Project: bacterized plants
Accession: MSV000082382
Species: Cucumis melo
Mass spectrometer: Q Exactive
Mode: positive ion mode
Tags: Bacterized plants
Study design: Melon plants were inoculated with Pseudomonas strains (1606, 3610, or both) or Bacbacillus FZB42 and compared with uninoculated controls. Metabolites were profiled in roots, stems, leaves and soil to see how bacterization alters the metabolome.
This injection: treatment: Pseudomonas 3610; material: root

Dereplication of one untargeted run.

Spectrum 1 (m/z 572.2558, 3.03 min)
<81.0338, 12> <C5H5O+>
<83.0495, 3>
<85.0286, 100> <C4H5O2+>
<87.0079, 39> <C3H3O3+>
<97.0285, 40> <C5H5O2+>
<99.0440, 17> <C5H7O2+>
<105.0184, 98> <C3H5O4+>
<109.0288, 43> <C6H5O2+>
<127.0390, 99> <C6H7O3+>
<145.0495, 37> <C6H9O4+>
<147.0283, 5> <C5H7O5+>
<159.0291, 16> <C6H7O5+>
<180.1797, 3>
<181.1304, 3>
<187.0745, 4>
<213.0393, 6> <C9H9O6+>
<231.0500, 42> <C9H11O7+>
<247.1321, 4>
<249.0613, 5> <C9H13O8+>
<554.5916, 4>
Result: C23H42NO15+; most likely C23H38O15 as [M+NH4]+. No structure assigned. Estimated probability 0.99.

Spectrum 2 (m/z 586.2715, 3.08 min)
<81.0338, 17> <C5H5O+>
<85.0286, 96> <C4H5O2+>
<87.0078, 26> <C3H3O3+>
<97.0285, 50> <C5H5O2+>
<99.0439, 17> <C5H7O2+>
<105.0183, 95> <C3H5O4+>
<109.0286, 31> <C6H5O2+>
<127.0390, 100> <C6H7O3+>
<136.0839, 4>
<138.9389, 4>
<140.0680, 17>
<145.0495, 24> <C6H9O4+>
<147.0293, 4> <C5H7O5+>
<159.0290, 20> <C6H7O5+>
<213.0395, 6> <C9H9O6+>
<231.0495, 36> <C9H11O7+>
<249.0599, 6> <C9H13O8+>
<256.0174, 4>
<303.3045, 4>
<421.8549, 5>
Result: C24H44NO15+; most likely C24H40O15 as [M+NH4]+. No structure assigned. Estimated probability 0.98.

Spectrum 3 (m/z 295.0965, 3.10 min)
<107.0492, 83> <C7H7O+>
<131.0491, 34> <C9H7O+>
<132.0570, 49> <C9H8O+•>
<143.0495, 5> <C10H7O+>
<171.0442, 31> <C11H7O2+>
<184.0524, 5>
<193.1007, 12> <C15H13+>
<202.0773, 6>
<203.0857, 15> <C16H11+ (loss of C2H4O4)>
<207.0813, 20> <C15H11O+ (loss of C3H4O3)>
<219.0807, 25> <C16H11O+ (loss of C2H4O3)>
<221.0961, 45> <C16H13O+ (loss of C2H2O3)>
<231.0806, 100> <C17H11O+ (loss of CH2O2 + H2O)>
<234.0674, 11> <C16H10O2+•>
<235.0758, 53> <C16H11O2+ (loss of C2H4O2)>
<237.0906, 19> <C16H13O2+ (loss of C2H2O2)>
<247.0757, 33> <C17H11O2+ (loss of CH4O2)>
<249.0912, 64> <C17H13O2+ (loss of CH2O2)>
<259.0756, 55> <C18H11O2+ (loss of 2 H2O)>
<265.0862, 42> <C17H13O3+ (loss of CH2O)>
<277.0858, 98> <C18H13O3+ (loss of H2O)>
<295.0948, 6> <C18H15O4+ precursor>
Result: Ion formula C18H15O4+; adduct and structure open. Estimated probability 0.99.
Chance of each structure for C18H14O4 [M+H]+: O=CC#Cc1ccc2c(c1)C(CO)C(c1ccc(O)cc1)O2 (in silico), p=0.10; not listed, p=0.90

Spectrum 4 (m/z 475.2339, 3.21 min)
<85.0286, 9> <C4H5O2+>
<85.0651, 7> <C5H9O+>
<95.0855, 5> <C7H11+>
<197.0959, 6> <C14H13O+>
<199.1128, 3>
<211.0757, 5> <C14H11O2+>
<211.1121, 16> <C15H15O+>
<213.0913, 3>
<217.0861, 23> <C13H13O3+>
<225.0916, 6> <C15H13O2+>
<225.1271, 9> <C16H17O+>
<227.1073, 3>
<229.0869, 6> <C14H13O3+>
<239.1068, 8> <C16H15O2+>
<243.1017, 13> <C15H15O3+>
<257.1177, 8> <C16H17O3+>
<267.1742, 25> <C19H23O+>
<277.1582, 6> <C20H21O+>
<285.1849, 87> <C19H25O2+>
<295.1692, 15> <C20H23O2+>
<313.1796, 100> <C20H25O3+>
<475.2339, 46> <C26H35O8+ precursor>
Result: Ion formula C26H35O8+; adduct and structure open. Estimated probability 0.92.

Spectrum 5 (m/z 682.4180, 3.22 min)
<83.0857, 48> <C6H11+>
<95.0857, 6> <C7H11+>
<105.0183, 9> <C3H5O4+>
<109.1014, 21> <C8H13+>
<121.1011, 8> <C9H13+>
<127.0390, 9> <C6H7O3+>
<137.0961, 11> <C9H13O+>
<145.1012, 11> <C11H13+>
<147.1165, 11> <C11H15+>
<151.1117, 14> <C10H15O+>
<159.1168, 10> <C12H15+>
<179.1070, 12> <C11H15O2+>
<189.1277, 20> <C13H17O+>
<307.2049, 20> <C22H27O+>
<325.2162, 40> <C22H29O2+>
<339.2332, 10> <C23H31O2+>
<343.2267, 32> <C22H31O3+>
<349.2169, 11> <C24H29O2+>
<367.2275, 49> <C24H31O3+>
<385.2381, 100> <C24H33O4+>
<403.2485, 36> <C24H35O5+>
<467.3146, 27>
Result: C36H60NO11+; most likely C36H56O11 as [M+NH4]+. No structure assigned. Estimated probability 0.99.

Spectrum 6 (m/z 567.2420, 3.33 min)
<229.0685, 3> <C8H14NaO6+>
<273.1463, 25> <C15H22NaO3+>
<317.0845, 66> <C11H18NaO9+>
<567.2416, 100> <C26H40NaO12+ precursor>
Result: C26H40NaO12+; most likely C26H40O12 as [M+Na]+. No structure assigned. Estimated probability 1.00.

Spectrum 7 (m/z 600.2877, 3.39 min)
<81.0338, 12> <C5H5O+>
<85.0286, 83> <C4H5O2+>
<87.0078, 27> <C3H3O3+>
<97.0285, 37> <C5H5O2+>
<99.0442, 13> <C5H7O2+>
<105.0183, 80> <C3H5O4+>
<109.0284, 42> <C6H5O2+>
<127.0390, 100> <C6H7O3+>
<129.0182, 3>
<145.0494, 27> <C6H9O4+>
<159.0291, 16> <C6H7O5+>
<189.0396, 4>
<213.0391, 4>
<231.0500, 25> <C9H11O7+>
<249.0610, 8> <C9H13O8+>
<289.8674, 2>
<407.3561, 3>
Result: C25H46NO15+; most likely C25H42O15 as [M+NH4]+. No structure assigned. Estimated probability 0.99.

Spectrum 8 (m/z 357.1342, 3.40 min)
<137.0598, 64> <C8H9O2+>
<161.0599, 23> <C10H9O2+>
<165.0551, 45> <C9H9O3+>
<177.0552, 8> <C10H9O3+>
<219.0818, 9>
<247.0759, 21> <C17H11O2+>
<249.0916, 8> <C17H13O2+>
<257.0603, 9>
<261.0922, 44> <C18H13O2+ (loss of C2H8O4)>
<264.0762, 16>
<267.1013, 7> <C17H15O3+ (loss of C3H6O3)>
<274.0615, 9>
<275.0691, 21>
<277.0856, 29> <C18H13O3+ (loss of C2H8O3)>
<279.1010, 23> <C18H15O3+ (loss of C2H6O3)>
<289.0860, 65> <C19H13O3+ (loss of CH8O3)>
<306.0889, 17> <C19H14O4+•>
<307.0961, 100> <C19H15O4+ (loss of CH6O2)>
<309.1125, 25> <C19H17O4+ (loss of CH4O2)>
<321.1126, 52> <C20H17O4+ (loss of 2 H2O)>
<327.1224, 9> <C19H19O5+ (loss of CH2O)>
<339.1230, 24> <C20H19O5+ (loss of H2O)>
Result: C20H21O6+; most likely C20H20O6 as [M+H]+. No structure assigned. Estimated probability 0.79.
Chance of each structure for C20H20O6 [M+H]+: Balanophonin, COc1cc(C2Oc3c(OC)cc(C=CC=O)cc3C2CO)ccc1O, p=0.43; COc1cc2c(cc1O)-c1c(OC)cc(C=CC=O)cc1C(CO)C2O, p=0.04; not listed, p=0.53

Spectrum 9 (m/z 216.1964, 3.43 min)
<79.0544, 6> <C6H7+>
<81.0701, 26> <C6H9+>
<83.0858, 55> <C6H11+>
<85.0650, 6> <C5H9O+>
<93.0701, 17> <C7H9+>
<95.0857, 23> <C7H11+>
<97.0649, 16> <C6H9O+>
<97.1013, 39> <C7H13+>
<100.0757, 7> <C5H10NO+>
<107.0857, 34> <C8H11+>
<109.1012, 9> <C8H13+>
<111.0806, 15> <C7H11O+>
<114.0913, 5> <C6H12NO+>
<121.1012, 23> <C9H13+ (loss of C3H13NO2)>
<123.1169, 9> <C9H15+ (loss of C3H11NO2)>
<125.0962, 17>
<135.1168, 6> <C10H15+ (loss of C2H11NO2)>
<139.1121, 8> <C9H15O+ (loss of C3H11NO)>
<163.1484, 100> <C12H19+ (loss of 2 H2O + NH3)>
<181.1590, 48> <C12H21O+ (loss of H2O + NH3)>
<198.1852, 21> <C12H24NO+ (loss of H2O)>
<216.1966, 8> <C12H26NO2+ precursor>
Result: Ion formula C12H26NO2+; adduct and structure open. Estimated probability 1.00.

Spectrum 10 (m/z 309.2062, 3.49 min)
<79.0545, 15> <C6H7+>
<81.0701, 17> <C6H9+>
<91.0545, 13> <C7H7+>
<93.0701, 20> <C7H9+>
<95.0855, 46> <C7H11+>
<105.0700, 22> <C8H9+>
<107.0856, 100> <C8H11+>
<119.0860, 12> <C9H11+>
<121.1011, 6> <C9H13+>
<131.0856, 13> <C10H11+>
<133.1010, 18> <C10H13+>
<141.0909, 11> <C8H13O2+>
<145.1012, 12> <C11H13+>
<147.1170, 16> <C11H15+>
<159.1016, 25> <C8H15O3+>
<173.1328, 18> <C13H17+>
<227.1796, 7> <C17H23+ (loss of CH6O4)>
<237.1492, 26> <C14H21O3+ (loss of C4H8O)>
<245.1891, 14> <C17H25O+ (loss of CH2O2 + H2O)>
<263.1999, 20> <C17H27O2+ (loss of CH2O2)>
<291.1954, 67> <C18H27O3+ (loss of H2O)>
<309.2055, 18> <C18H29O4+ precursor>
Result: Ion formula C18H29O4+; adduct and structure open. Estimated probability 0.98.

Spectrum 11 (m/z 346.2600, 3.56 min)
<79.0545, 19> <C6H7+>
<81.0701, 65> <C6H9+>
<93.0700, 34> <C7H9+>
<95.0855, 27> <C7H11+>
<97.1015, 17> <C7H13+>
<105.0700, 20> <C8H9+>
<107.0856, 35> <C8H11+>
<109.1011, 27> <C8H13+>
<119.0855, 22> <C9H11+>
<125.0963, 28> <C8H13O+>
<131.0854, 18> <C10H11+>
<133.1015, 33> <C10H13+>
<135.1167, 16> <C10H15+>
<147.1169, 19> <C11H15+>
<149.1329, 36> <C11H17+>
<155.1071, 28> <C9H15O2+>
<159.1168, 26> <C12H15+>
<173.1176, 60> <C9H17O3+>
<195.1381, 72>
<213.1489, 28> <C12H21O3+>
<275.2006, 100> <C18H27O2+ (loss of H9NO3)>
<293.2111, 18> <C18H29O3+ (loss of 2 H2O + NH3)>
Result: C18H36NO5+; most likely C18H32O5 as [M+NH4]+. No structure assigned. Estimated probability 0.98.

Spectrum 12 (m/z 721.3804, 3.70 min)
<95.0492, 23> <C6H7O+>
<97.0648, 28> <C6H9O+>
<111.0805, 9> <C7H11O+>
<123.0807, 6> <C8H11O+>
<139.0752, 8> <C8H11O2+>
<151.1117, 5> <C10H15O+>
<159.1169, 6> <C12H15+>
<161.0965, 17> <C11H13O+>
<171.1172, 5> <C13H15+>
<187.1125, 7> <C13H15O+>
<189.1274, 22> <C13H17O+>
<199.1488, 6> <C15H19+>
<231.1012, 6> <C14H15O3+>
<283.2050, 6> <C20H27O+>
<325.2170, 7> <C22H29O2+>
<439.2853, 5> <C28H39O4+>
<445.2782, 8> <C23H41O8+>
<463.2823, 42>
<481.2953, 100> <C30H41O5+>
<499.3065, 6> <C30H43O6+>
<515.5933, 5>
<617.3824, 5>
Result: Cucurbitacin B 2-O-beta-D-glucoside, CC(=O)OC(C)(C)C=CC(=O)C(C)(O)C1C(O)CC2(C)C3CC=C4C(CC(OC5OC(CO)C(O)C(O)C5O)C(=O)C4(C)C)C3(C)C(=O)CC12C or a close isomer (C38H56O13, [M+H]+). Likely class: Steroids and steroid derivatives. Estimated probability 0.92.
Chance of each structure for C38H56O13 [M+H]+: Cucurbitacin B 2-O-beta-D-glucoside, CC(=O)OC(C)(C)C=CC(=O)C(C)(O)C1C(O)CC2(C)C3CC=C4C(CC(OC5OC(CO)C(O)C(O)C5O)C(=O)C4(C)C)C3(C)C(=O)CC12C, p=0.42; CC(=O)OC(C)(C)C=CC(=O)C(C)(O)C1C(OC2OC(CO)C(O)C(O)C2O)CC2(C)C3CC=C4C(CC(O)C(=O)C4(C)C)C3(C)C(=O)CC12C, p=0.04; not listed, p=0.54

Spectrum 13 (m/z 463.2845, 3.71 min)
<95.0492, 36> <C6H7O+>
<95.0857, 8> <C7H11+>
<105.0699, 25> <C8H9+>
<107.0859, 10> <C8H11+>
<119.0855, 12> <C9H11+>
<133.1012, 35> <C10H13+>
<145.1014, 28> <C11H13+>
<157.1017, 32> <C12H13+>
<159.1168, 49> <C12H15+>
<161.0964, 71> <C11H13O+>
<161.1329, 11> <C12H17+>
<171.1169, 24> <C13H15+>
<175.1118, 9> <C12H15O+>
<185.1331, 12> <C14H17+>
<187.1122, 13> <C13H15O+>
<189.1278, 14> <C13H17O+>
<197.1324, 10> <C15H17+>
<231.1027, 55> <C14H15O3+>
<241.1588, 10> <C17H21O+>
<419.2604, 14> <C28H35O3+ (loss of C2H4O)>
<445.2743, 23> <C30H37O3+ (loss of H2O)>
<463.2847, 100> <C30H39O4+ precursor>
Result: Ion formula C30H39O4+; adduct and structure open. Estimated probability 0.90.

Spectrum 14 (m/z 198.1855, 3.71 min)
<77.0036, 4>
<83.0857, 15> <C6H11+>
<91.0543, 100> <C7H7+>
<93.0699, 4> <C7H9+>
<95.0852, 5> <C7H11+>
<97.1012, 10> <C7H13+>
<100.0757, 4> <C5H10NO+ (loss of C7H14)>
<107.0856, 8> <C8H11+ (loss of C4H13NO)>
<114.0916, 5> <C6H12NO+ (loss of C6H12)>
<121.1010, 5> <C9H13+ (loss of C3H11NO)>
<163.1485, 33> <C12H19+ (loss of H2O + NH3)>
<181.1584, 17> <C12H21O+ (loss of NH3)>
<198.1851, 43> <C12H24NO+ precursor>
Result: Ion formula C12H24NO+; adduct and structure open. Estimated probability 0.99.

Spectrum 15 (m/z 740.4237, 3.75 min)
<95.0856, 25> <C7H11+>
<113.0961, 100> <C7H13O+>
<121.1011, 8> <C9H13+>
<123.0804, 12> <C8H11O+>
<141.0910, 7> <C8H13O2+>
<145.1013, 10> <C11H13+>
<147.1169, 10> <C11H15+>
<149.0959, 14> <C10H13O+>
<159.1168, 8> <C12H15+>
<163.1117, 10> <C11H15O+>
<167.1066, 16> <C10H15O2+>
<185.1178, 7> <C10H17O3+>
<189.1276, 22> <C13H17O+>
<199.1484, 7> <C15H19+>
<241.1590, 13> <C17H21O+>
<405.2797, 11> <C28H37O2+>
<423.2906, 8> <C28H39O3+>
<441.3003, 8> <C28H41O4+>
<447.2905, 10>
<465.3004, 41>
<483.3106, 82> <C30H43O5+>
<501.3208, 40> <C30H45O6+>
Result: C38H62NO13+; most likely C38H58O13 as [M+NH4]+. No structure assigned. Likely class: Steroids and steroid derivatives. Estimated probability 0.99.
Chance of each structure for C38H58O13 [M+NH4]+: Arvenin II, CC(=O)OC(C)(C)CCC(=O)C(C)(O)C1C(O)CC2(C)C3CC=C4C(CC(OC5OC(CO)C(O)C(O)C5O)C(=O)C4(C)C)C3(C)C(=O)CC12C, p=0.26; not listed, p=0.74

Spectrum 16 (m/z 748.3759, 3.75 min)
<85.0286, 32> <C4H5O2+>
<87.0076, 14> <C3H3O3+>
<95.0855, 5> <C7H11+>
<97.0286, 21> <C5H5O2+>
<99.0441, 10> <C5H7O2+>
<105.0184, 42> <C3H5O4+>
<105.0698, 6> <C8H9+>
<109.0284, 13> <C6H5O2+>
<109.1013, 15> <C8H13+>
<127.0390, 48> <C6H7O3+>
<145.0496, 12> <C6H9O4+>
<147.1168, 17> <C11H15+>
<149.1326, 5> <C11H17+>
<161.1324, 14> <C12H17+>
<189.1280, 5> <C13H17O+>
<193.1226, 5> <C12H17O2+>
<207.1381, 12> <C13H19O2+>
<231.0500, 18> <C9H11O7+>
<257.2264, 100> <C19H29+>
<275.2370, 12> <C19H31O+>
<285.2212, 5> <C20H29O+>
<303.2315, 81> <C20H31O2+>
Result: C35H58NO16+; most likely C35H54O16 as [M+NH4]+. No structure assigned. Estimated probability 0.99.

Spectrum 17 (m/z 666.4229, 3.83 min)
<83.0857, 13> <C6H11+>
<107.0857, 10> <C8H11+>
<109.1013, 22> <C8H13+>
<135.1169, 12> <C10H15+>
<151.1118, 9> <C10H15O+>
<159.1170, 13> <C12H15+>
<173.1327, 12> <C13H17+>
<177.1273, 8> <C12H17O+>
<191.1437, 9> <C13H19O+>
<195.1384, 12> <C12H19O2+>
<203.1433, 9> <C14H19O+>
<243.1750, 13> <C17H23O+>
<309.2206, 8> <C22H29O+>
<327.2316, 85> <C22H31O2+>
<339.2304, 20>
<351.2328, 16> <C24H31O2+>
<369.2428, 100> <C24H33O3+>
<387.2523, 10> <C24H35O4+>
<439.3206, 21> <C29H43O3+>
<451.3192, 21>
<469.3315, 35> <C30H45O4+>
<487.3425, 10> <C30H47O5+>
Result: C36H60NO10+; most likely C36H56O10 as [M+NH4]+. No structure assigned. Estimated probability 0.92.

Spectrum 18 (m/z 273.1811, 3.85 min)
<94.0655, 5> <C6H8N+>
<95.0860, 5> <C7H11+>
<109.1013, 32> <C8H13+>
<119.0857, 8> <C9H11+>
<134.0971, 6> <C9H12N+>
<136.1122, 88> <C9H14N+>
<154.1228, 9> <C9H16NO+>
<196.1333, 100> <C11H18NO2+ (loss of C2H7NO2)>
<214.1440, 18> <C11H20NO3+ (loss of C2H5NO)>
<273.1843, 4> <C13H25N2O4+ precursor>
Result: C13H25N2O4+; most likely C13H21NO4 as [M+NH4]+. No structure assigned. Estimated probability 0.97.

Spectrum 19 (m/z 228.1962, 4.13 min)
<81.0701, 41> <C6H9+>
<83.0857, 38> <C6H11+>
<91.0542, 6> <C7H7+>
<93.0700, 12> <C7H9+>
<95.0856, 100> <C7H11+>
<97.0649, 8> <C6H9O+>
<97.1013, 27> <C7H13+>
<105.0699, 6> <C8H9+>
<109.1013, 62> <C8H13+>
<111.0805, 10> <C7H11O+>
<119.0857, 19> <C9H11+>
<123.1171, 6> <C9H15+>
<133.1012, 22> <C10H13+ (loss of C3H13NO2)>
<135.1169, 8> <C10H15+ (loss of C3H11NO2)>
<137.0962, 9>
<147.1168, 14> <C11H15+ (loss of C2H11NO2)>
<149.1329, 8> <C11H17+ (loss of C2H9NO2)>
<151.1482, 12> <C11H19+ (loss of C2H7NO2)>
<175.1483, 72> <C13H19+ (loss of 2 H2O + NH3)>
<193.1589, 29> <C13H21O+ (loss of H2O + NH3)>
<211.1698, 8> <C13H23O2+ (loss of NH3)>
<228.1964, 13> <C13H26NO2+ precursor>
Result: Ion formula C13H26NO2+; adduct and structure open. Estimated probability 1.00.

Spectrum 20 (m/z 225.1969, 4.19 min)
<83.0857, 6> <C6H11+>
<95.0858, 1>
<100.1122, 39> <C6H14N+>
<119.9603, 1>
<121.1009, 1>
<143.1180, 8> <C7H15N2O+ (loss of C6H10)>
<159.9702, 1>
<160.9866, 1>
<210.1271, 1>
<225.1964, 100> <C13H25N2O+ precursor>
Result: C13H24N2O, seen as [M+H]+; assigned to Dicyclohexylurea, O=C(NC1CCCCC1)NC1CCCCC1. Estimated probability 0.97.
Chance of each structure for C13H24N2O [M+H]+: Dicyclohexylurea, O=C(NC1CCCCC1)NC1CCCCC1, p=0.97; not listed, p=0.03
